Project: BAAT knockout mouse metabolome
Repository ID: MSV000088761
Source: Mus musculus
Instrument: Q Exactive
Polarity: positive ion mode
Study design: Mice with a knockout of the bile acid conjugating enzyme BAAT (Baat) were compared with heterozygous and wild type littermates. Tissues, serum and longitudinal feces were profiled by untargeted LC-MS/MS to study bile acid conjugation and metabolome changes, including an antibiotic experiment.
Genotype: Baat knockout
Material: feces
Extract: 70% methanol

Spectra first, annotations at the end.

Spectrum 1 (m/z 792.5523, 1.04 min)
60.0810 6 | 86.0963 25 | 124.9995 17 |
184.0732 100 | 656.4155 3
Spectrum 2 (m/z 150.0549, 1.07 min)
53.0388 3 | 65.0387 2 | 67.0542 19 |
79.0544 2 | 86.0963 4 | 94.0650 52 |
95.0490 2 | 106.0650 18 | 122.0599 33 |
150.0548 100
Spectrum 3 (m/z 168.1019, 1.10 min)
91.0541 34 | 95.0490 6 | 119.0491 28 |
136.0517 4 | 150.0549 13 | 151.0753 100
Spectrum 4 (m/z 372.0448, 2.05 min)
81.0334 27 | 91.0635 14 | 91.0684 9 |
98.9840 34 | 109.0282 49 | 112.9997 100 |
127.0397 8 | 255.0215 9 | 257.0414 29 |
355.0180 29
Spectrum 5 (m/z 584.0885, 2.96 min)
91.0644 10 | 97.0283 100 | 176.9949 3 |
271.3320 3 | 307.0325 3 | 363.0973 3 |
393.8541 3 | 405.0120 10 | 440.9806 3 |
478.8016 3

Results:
1 (792.5523): Ion formula C45H79NO8P+; adduct and structure open. Estimated probability 0.99.
Peak assignments: 60.0810 C3H10N+; 86.0963 C5H12N+; 124.9995 C2H6O4P+; 184.0732 C5H15NO4P+
2 (150.0549): Ion formula C8H8NO2+; adduct and structure open. Class: Pyridines and derivatives.
Peak assignments: 53.0388 C4H5+ (C4H3NO2 lost); 67.0542 C5H7+ (C3HNO2 lost); 94.0650 C6H8N+ (C2O2 lost); 95.0490 C6H7O+ (C2HNO lost); 106.0650 C7H8N+ (CO2 lost); 122.0599 C7H8NO+ (CO lost); 150.0548 C8H8NO2+ precursor
3 (168.1019): Ion formula C9H14NO2+; adduct and structure open.
Peak assignments: 91.0541 C7H7+ (C2H7NO2 lost); 95.0490 C6H7O+ (C3H7NO lost); 119.0491 C8H7O+ (CH7NO lost); 151.0753 C9H11O2+ (NH3 lost)
4 (372.0448): Ion C7H20NO12P2+, likely [M+NH4]+ of C7H16O12P2; structure open. Estimated probability 0.94.
Peak assignments: 81.0334 C5H5O+; 98.9840 H4O4P+; 109.0282 C6H5O2+; 112.9997 CH6O4P+; 127.0397 C6H7O3+; 355.0180 C7H17O12P2+ (NH3 lost)
Possible structures for C7H16O12P2 [M+NH4]+ (probability): COP(=O)(O)OC1C(O)C(O)C(O)C(O)C1OP(=O)(O)O (in silico): 0.08; COP(=O)(O)OC1C(O)C(O)C(OP(=O)(O)O)C(O)C1O (in silico): 0.04; COP(=O)(O)OC1C(O)C(O)C(O)C(OP(=O)(O)O)C1O (in silico): 0.04; none of these: 0.84
5 (584.0885): Ion C15H28N3O17P2+, likely [M+NH4]+ of C15H24N2O17P2; structure open. Estimated probability 0.94.
Peak assignments: 97.0283 C5H5O2+
Possible structures for C15H24N2O17P2 [M+NH4]+ (probability): Uridine diphosphate glucose, O=c1nc(O)ccn1C1OC(COP(=O)(O)OP(=O)(O)OC2OC(CO)C(O)C(O)C2O)C(O)C1O: 0.30; none of these: 0.70
